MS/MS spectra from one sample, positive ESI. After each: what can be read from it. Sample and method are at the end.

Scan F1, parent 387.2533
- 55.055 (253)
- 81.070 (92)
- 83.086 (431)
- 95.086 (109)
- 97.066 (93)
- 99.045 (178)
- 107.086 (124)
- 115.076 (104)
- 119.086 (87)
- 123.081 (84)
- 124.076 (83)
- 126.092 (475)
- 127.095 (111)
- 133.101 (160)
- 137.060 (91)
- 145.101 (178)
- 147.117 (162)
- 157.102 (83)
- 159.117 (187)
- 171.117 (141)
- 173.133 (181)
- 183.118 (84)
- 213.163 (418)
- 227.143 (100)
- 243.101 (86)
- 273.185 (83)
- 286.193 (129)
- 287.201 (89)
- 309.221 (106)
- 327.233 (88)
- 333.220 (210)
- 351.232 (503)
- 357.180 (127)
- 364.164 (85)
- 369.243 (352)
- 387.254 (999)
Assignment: The ion is C24H35O4+. Retention time: 3.6 min.
Assigned peaks: 387.254 precursor; 369.243 C24H33O3+ (loss of H2O); 351.232 C24H31O2+ (loss of 2 H2O); 327.233 C22H31O2+ (loss of C2H4O2); 287.201 C19H27O2+; 286.193 C19H26O2+•; 273.185 C18H25O2+; 243.101 C15H15O3+; 227.143 C16H19O+; 213.163 C16H21+; 183.118 C14H15+; 173.133 C13H17+; 171.117 C13H15+; 159.117 C12H15+; 157.102 C12H13+; 147.117 C11H15+; 145.101 C11H13+; 137.060 C8H9O2+; 133.101 C10H13+; 123.081 C8H11O+; 119.086 C9H11+; 115.076 C6H11O2+; 107.086 C8H11+; 99.045 C5H7O2+; 97.066 C6H9O+; 95.086 C7H11+; 83.086 C6H11+; 81.070 C6H9+; 55.055 C4H7+

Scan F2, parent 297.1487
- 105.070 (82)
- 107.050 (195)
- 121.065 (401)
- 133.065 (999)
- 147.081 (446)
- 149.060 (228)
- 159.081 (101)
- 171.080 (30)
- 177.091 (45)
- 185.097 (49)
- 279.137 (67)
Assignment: The ion is C19H21O3+. Retention time: 3.6 min.
Assigned peaks: 185.097 C13H13O+; 177.091 C11H13O2+; 159.081 C11H11O+; 149.060 C9H9O2+; 147.081 C10H11O+; 133.065 C9H9O+; 121.065 C8H9O+; 107.050 C7H7O+; 105.070 C8H9+

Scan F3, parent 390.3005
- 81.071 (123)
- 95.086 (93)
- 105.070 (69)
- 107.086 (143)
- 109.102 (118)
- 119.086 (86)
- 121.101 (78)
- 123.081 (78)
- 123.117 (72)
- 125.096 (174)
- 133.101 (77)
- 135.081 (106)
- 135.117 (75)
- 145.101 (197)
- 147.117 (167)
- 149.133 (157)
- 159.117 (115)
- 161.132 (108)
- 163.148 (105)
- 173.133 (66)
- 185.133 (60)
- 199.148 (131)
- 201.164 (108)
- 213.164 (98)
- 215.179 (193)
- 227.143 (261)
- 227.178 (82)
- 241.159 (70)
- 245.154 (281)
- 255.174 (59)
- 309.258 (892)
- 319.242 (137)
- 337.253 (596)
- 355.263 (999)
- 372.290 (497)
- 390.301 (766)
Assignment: The ion is C24H40NO3+. Likely class: Steroids and steroid derivatives. Retention time: 3.7 min.
Assigned peaks: 390.301 precursor; 372.290 C24H38NO2+ (loss of H2O); 355.263 C24H35O2+ (loss of H2O + NH3); 337.253 C24H33O+ (loss of 2 H2O + NH3); 319.242 C24H31+ (loss of H9NO3); 309.258 C23H33+ (loss of CH7NO3); 245.154 C16H21O2+; 215.179 C16H23+; 213.164 C16H21+; 201.164 C15H21+; 199.148 C15H19+; 185.133 C14H17+; 173.133 C13H17+; 163.148 C12H19+; 161.132 C12H17+; 159.117 C12H15+; 149.133 C11H17+; 147.117 C11H15+; 145.101 C11H13+; 135.117 C10H15+; 135.081 C9H11O+; 133.101 C10H13+; 125.096 C8H13O+; 123.117 C9H15+; 123.081 C8H11O+; 121.101 C9H13+; 119.086 C9H11+; 109.102 C8H13+; 107.086 C8H11+; 105.070 C8H9+; 95.086 C7H11+; 81.071 C6H9+

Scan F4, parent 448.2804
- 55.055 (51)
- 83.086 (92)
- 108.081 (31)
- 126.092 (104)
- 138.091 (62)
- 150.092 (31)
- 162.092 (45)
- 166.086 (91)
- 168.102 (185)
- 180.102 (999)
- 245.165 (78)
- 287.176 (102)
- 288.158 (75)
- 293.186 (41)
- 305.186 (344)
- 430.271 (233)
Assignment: Best ion formula, uncertain: C24H38N3O5+. Retention time: 3.7 min.
Assigned peaks: 430.271 C24H36N3O4+ (loss of H2O); 305.186 C17H25N2O3+; 293.186 C16H25N2O3+; 287.176 C17H23N2O2+; 245.165 C15H21N2O+; 180.102 C10H14NO2+; 168.102 C9H14NO2+; 166.086 C9H12NO2+; 162.092 C10H12NO+; 138.091 C8H12NO+; 126.092 C7H12NO+; 83.086 C6H11+; 55.055 C4H7+

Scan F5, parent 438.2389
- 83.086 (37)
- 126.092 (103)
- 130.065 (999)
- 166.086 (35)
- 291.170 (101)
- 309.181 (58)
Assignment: C25H32N3O4+; most likely C25H31N3O4 as [M+H]+. No structure assigned. Retention time: 3.7 min.
Assigned peaks: 309.181 C16H25N2O4+; 291.170 C16H23N2O3+; 130.065 C9H8N+; 126.092 C7H12NO+

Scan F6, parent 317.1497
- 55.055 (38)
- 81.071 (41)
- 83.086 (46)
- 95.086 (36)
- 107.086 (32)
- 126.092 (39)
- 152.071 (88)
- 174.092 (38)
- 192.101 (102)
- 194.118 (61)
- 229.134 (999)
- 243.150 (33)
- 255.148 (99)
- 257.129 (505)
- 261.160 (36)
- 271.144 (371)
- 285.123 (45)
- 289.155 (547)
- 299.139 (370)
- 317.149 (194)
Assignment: C17H21N2O4+; most likely C17H20N2O4 as [M+H]+. No structure assigned. Retention time: 3.7 min.
Candidates for C17H20N2O4 [M+H]+, with the chance of each: 11% CCC1=C(C)C(=O)NC1=Cc1[nH]c(C=O)c(CCC(=O)O)c1C (in silico); 5% CCC1=C(C)C(=Cc2[nH]c(C=O)c(CCC(=O)O)c2C)NC1=O (in silico); 84% something else
Assigned peaks: 317.149 precursor; 299.139 C17H19N2O3+ (loss of H2O); 289.155 C16H21N2O3+ (loss of CO); 271.144 C16H19N2O2+ (loss of CH2O2); 257.129 C15H17N2O2+ (loss of C2H4O2); 229.134 C14H17N2O+ (loss of C3H4O3); 194.118 C11H16NO2+; 192.101 C11H14NO2+; 152.071 C8H10NO2+; 83.086 C6H11+; 81.071 C6H9+

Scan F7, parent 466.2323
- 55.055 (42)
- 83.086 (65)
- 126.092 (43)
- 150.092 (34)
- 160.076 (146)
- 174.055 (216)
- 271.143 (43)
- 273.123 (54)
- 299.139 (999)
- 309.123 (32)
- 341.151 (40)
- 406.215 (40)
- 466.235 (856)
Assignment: The ion is C26H32N3O5+. Retention time: 3.8 min.
Assigned peaks: 466.235 precursor; 406.215 C24H28N3O3+ (loss of C2H4O2); 341.151 C19H21N2O4+; 299.139 C17H19N2O3+; 273.123 C15H17N2O3+; 174.055 C10H8NO2+; 160.076 C10H10NO+; 126.092 C7H12NO+; 83.086 C6H11+; 55.055 C4H7+

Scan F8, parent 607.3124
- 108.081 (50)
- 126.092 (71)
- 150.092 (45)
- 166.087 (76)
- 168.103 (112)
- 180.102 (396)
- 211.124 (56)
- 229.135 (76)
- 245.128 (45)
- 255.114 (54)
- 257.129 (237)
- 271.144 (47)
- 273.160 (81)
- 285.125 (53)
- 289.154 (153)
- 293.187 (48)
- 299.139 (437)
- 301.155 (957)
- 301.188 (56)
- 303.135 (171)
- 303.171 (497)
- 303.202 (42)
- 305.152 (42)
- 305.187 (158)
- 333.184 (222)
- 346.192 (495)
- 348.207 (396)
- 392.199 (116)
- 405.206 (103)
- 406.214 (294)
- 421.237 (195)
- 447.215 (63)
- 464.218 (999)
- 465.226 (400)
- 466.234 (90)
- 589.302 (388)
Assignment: C33H43N4O7+; most likely C33H42N4O7 as [M+H]+. No structure assigned. Likely class: Tetrapyrroles and derivatives. Retention time: 3.8 min.
Assigned peaks: 589.302 C33H41N4O6+ (loss of H2O); 466.234 C26H32N3O5+; 465.226 C26H31N3O5+•; 464.218 C26H30N3O5+; 447.215 C23H31N2O7+; 421.237 C25H31N3O3+•; 406.214 C24H28N3O3+; 392.199 C23H26N3O3+; 348.207 C22H26N3O+; 346.192 C22H24N3O+; 333.184 C21H23N3O+•; 305.187 C17H25N2O3+; 303.171 C17H23N2O3+; 303.135 C16H19N2O4+; 301.188 C13H25N4O4+; 301.155 C17H21N2O3+; 299.139 C17H19N2O3+; 293.187 C16H25N2O3+; 285.125 C16H17N2O3+; 273.160 C16H21N2O2+; 271.144 C16H19N2O2+; 257.129 C15H17N2O2+; 255.114 C15H15N2O2+; 245.128 C14H17N2O2+; 229.135 C14H17N2O+; 211.124 C14H15N2+; 180.102 C10H14NO2+; 168.103 C9H14NO2+; 166.087 C9H12NO2+; 150.092 C9H12NO+; 126.092 C7H12NO+; 108.081 C7H10N+

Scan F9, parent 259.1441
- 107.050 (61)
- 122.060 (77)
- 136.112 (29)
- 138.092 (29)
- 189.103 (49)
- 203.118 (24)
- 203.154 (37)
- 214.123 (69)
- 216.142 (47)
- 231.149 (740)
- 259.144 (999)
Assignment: The ion is C15H19N2O2+. Retention time: 3.8 min.
Assigned peaks: 259.144 precursor; 231.149 C14H19N2O+ (loss of CO); 214.123 C14H16NO+ (loss of CH3NO); 203.154 C13H19N2+ (loss of C2O2); 189.103 C11H13N2O+ (loss of C4H6O); 122.060 C7H8NO+; 107.050 C7H7O+

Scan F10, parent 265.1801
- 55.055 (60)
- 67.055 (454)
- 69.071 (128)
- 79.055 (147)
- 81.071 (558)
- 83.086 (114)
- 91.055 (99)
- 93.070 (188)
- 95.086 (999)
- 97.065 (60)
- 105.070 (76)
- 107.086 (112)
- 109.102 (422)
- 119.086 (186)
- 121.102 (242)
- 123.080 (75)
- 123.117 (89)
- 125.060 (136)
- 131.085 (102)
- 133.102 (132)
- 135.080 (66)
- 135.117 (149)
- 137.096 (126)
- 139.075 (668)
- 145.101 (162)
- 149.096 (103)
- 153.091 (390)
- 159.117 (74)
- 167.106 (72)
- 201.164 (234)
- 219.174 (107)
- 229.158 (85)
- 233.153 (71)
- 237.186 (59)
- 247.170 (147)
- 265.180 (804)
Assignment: The ion is C16H25O3+. Retention time: 4.0 min.
Assigned peaks: 265.180 precursor; 247.170 C16H23O2+ (loss of H2O); 237.186 C15H25O2+ (loss of CO); 233.153 C15H21O2+ (loss of CH4O); 229.158 C16H21O+ (loss of 2 H2O); 219.174 C15H23O+ (loss of CH2O2); 201.164 C15H21+ (loss of CH2O2 + H2O); 167.106 C10H15O2+ (loss of C6H10O); 159.117 C12H15+; 153.091 C9H13O2+; 149.096 C10H13O+; 145.101 C11H13+; 139.075 C8H11O2+; 137.096 C9H13O+; 135.117 C10H15+; 135.080 C9H11O+; 133.102 C10H13+; 131.085 C10H11+; 125.060 C7H9O2+; 123.117 C9H15+; 123.080 C8H11O+; 121.102 C9H13+; 119.086 C9H11+; 109.102 C8H13+; 107.086 C8H11+; 105.070 C8H9+; 97.065 C6H9O+; 95.086 C7H11+; 93.070 C7H9+; 91.055 C7H7+; 83.086 C6H11+; 81.071 C6H9+; 79.055 C6H7+; 69.071 C5H9+; 67.055 C5H7+; 55.055 C4H7+

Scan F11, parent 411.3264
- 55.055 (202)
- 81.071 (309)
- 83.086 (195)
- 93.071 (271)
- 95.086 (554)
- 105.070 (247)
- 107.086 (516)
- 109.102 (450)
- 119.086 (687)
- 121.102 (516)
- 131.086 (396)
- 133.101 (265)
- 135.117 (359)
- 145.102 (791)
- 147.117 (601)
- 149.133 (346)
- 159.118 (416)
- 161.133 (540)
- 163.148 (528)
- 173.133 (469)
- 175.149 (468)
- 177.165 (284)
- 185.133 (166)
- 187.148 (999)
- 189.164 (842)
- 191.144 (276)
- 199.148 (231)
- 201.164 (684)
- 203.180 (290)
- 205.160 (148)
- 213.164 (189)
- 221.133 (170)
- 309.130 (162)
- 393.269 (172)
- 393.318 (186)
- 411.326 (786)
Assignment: The ion is C28H43O2+. Retention time: 4.0 min.
Assigned peaks: 411.326 precursor; 221.133 C17H17+; 213.164 C16H21+; 205.160 C14H21O+; 203.180 C15H23+; 201.164 C15H21+; 199.148 C15H19+; 191.144 C13H19O+; 189.164 C14H21+; 187.148 C14H19+; 185.133 C14H17+; 177.165 C13H21+; 175.149 C13H19+; 173.133 C13H17+; 163.148 C12H19+; 161.133 C12H17+; 159.118 C12H15+; 149.133 C11H17+; 147.117 C11H15+; 145.102 C11H13+; 135.117 C10H15+; 133.101 C10H13+; 131.086 C10H11+; 121.102 C9H13+; 119.086 C9H11+; 109.102 C8H13+; 107.086 C8H11+; 105.070 C8H9+; 95.086 C7H11+; 93.071 C7H9+; 83.086 C6H11+; 81.071 C6H9+; 55.055 C4H7+

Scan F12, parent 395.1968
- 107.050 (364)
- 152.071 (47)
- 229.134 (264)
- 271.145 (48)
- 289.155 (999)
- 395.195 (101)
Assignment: C23H27N2O4+; most likely C23H26N2O4 as [M+H]+. No structure assigned. Retention time: 4.1 min.
Assigned peaks: 395.195 precursor; 289.155 C16H21N2O3+; 271.145 C16H19N2O2+; 229.134 C14H17N2O+; 152.071 C8H10NO2+; 107.050 C7H7O+

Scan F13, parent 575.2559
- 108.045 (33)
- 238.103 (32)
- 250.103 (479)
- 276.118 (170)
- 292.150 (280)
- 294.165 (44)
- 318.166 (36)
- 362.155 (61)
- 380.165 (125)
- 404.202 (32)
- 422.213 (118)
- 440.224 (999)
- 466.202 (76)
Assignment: [M+H]+ of C33H35FN2O6. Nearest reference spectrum para-Hydroxyatorvastatin, CC(C)c1c(C(=O)Nc2ccc(O)cc2)c(-c2ccccc2)c(-c2ccc(F)cc2)n1CCC(O)CC(O)CC(=O)O; the fit is partial, so an isomer is as likely. The isomer ortho-Hydroxyatorvastatin (CC(C)c1c(C(=O)Nc2ccccc2O)c(-c2ccccc2)c(-c2ccc(F)cc2)n1CCC(O)CC(O)CC(=O)O) fits about as well. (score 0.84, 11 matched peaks). Retention time: 4.1 min.
Assigned peaks: 294.165 C20H21FN+; 292.150 C20H19FN+; 276.118 C19H15FN+; 250.103 C17H13FN+

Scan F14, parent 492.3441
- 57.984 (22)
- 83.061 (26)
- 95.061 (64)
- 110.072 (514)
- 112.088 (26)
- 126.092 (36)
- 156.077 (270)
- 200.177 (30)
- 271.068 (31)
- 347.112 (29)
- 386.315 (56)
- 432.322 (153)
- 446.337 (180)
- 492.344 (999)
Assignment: The ion is C27H46N3O5+. Retention time: 4.1 min.
Assigned peaks: 492.344 precursor; 446.337 C26H44N3O3+ (loss of CH2O2); 432.322 C25H42N3O3+ (loss of C2H4O2); 156.077 C6H10N3O2+; 126.092 C7H12NO+; 110.072 C5H8N3+; 95.061 C5H7N2+; 83.061 C4H7N2+

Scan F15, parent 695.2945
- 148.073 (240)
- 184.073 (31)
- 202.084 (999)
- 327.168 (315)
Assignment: No confident match or formula. Retention time: 4.2 min.

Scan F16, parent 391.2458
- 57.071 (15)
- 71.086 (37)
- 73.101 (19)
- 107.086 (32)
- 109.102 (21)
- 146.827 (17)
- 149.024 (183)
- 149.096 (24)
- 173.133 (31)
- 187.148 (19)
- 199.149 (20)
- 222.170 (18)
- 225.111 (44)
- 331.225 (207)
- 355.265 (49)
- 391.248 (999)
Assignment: C21H36NaO5+; most likely C21H36O5 as [M+Na]+. No structure assigned. Retention time: 4.2 min.
Candidates for C21H36O5 [M+Na]+, with the chance of each: 7% 1,2r-diacetoxy-4r-hydroxy-n-heptadeca-16-yne, C#CCCCCCCCCCCCC(O)CC(COC(C)=O)OC(C)=O; 6% 1,4r-diacetoxy-2r-hydroxy-n-heptadec-16-yne, C#CCCCCCCCCCCCC(CC(O)COC(C)=O)OC(C)=O; 5% [(2R,4R)-2-acetyloxy-1-hydroxyheptadec-16-yn-4-yl] acetate, C#CCCCCCCCCCCCC(CC(CO)OC(C)=O)OC(C)=O; 82% something else
Assigned peaks: 391.248 precursor; 331.225 C19H32NaO3+ (loss of C2H4O2); 225.111 C10H18NaO4+; 199.149 C15H19+; 187.148 C14H19+; 173.133 C13H17+; 149.096 C10H13O+; 149.024 C8H5O3+; 109.102 C8H13+; 107.086 C8H11+; 73.101 C5H13+; 71.086 C5H11+; 57.071 C4H9+

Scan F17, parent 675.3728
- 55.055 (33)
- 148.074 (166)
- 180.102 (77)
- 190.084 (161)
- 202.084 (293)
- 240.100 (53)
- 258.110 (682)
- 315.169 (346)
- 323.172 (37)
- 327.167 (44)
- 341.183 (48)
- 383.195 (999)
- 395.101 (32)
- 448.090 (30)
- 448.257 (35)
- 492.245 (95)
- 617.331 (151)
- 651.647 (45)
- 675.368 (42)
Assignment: No confident match or formula. Retention time: 4.2 min.

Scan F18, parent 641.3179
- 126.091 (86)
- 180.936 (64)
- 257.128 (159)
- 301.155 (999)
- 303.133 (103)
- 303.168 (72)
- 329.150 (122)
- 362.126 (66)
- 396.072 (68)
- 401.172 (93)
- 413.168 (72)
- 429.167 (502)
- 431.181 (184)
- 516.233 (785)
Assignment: Not annotated. Retention time: 4.2 min.

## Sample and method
Organism or sample type: Homo sapiens
MS platform: Q Exactive
Study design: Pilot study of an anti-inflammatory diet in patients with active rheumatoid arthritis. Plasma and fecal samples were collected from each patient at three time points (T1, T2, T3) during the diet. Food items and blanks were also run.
Treatment: anti-inflammatory diet
Time: visit T3
Clinical group: rheumatoid arthritis
Extract: methanol-water (1:1)
Material: feces
Method: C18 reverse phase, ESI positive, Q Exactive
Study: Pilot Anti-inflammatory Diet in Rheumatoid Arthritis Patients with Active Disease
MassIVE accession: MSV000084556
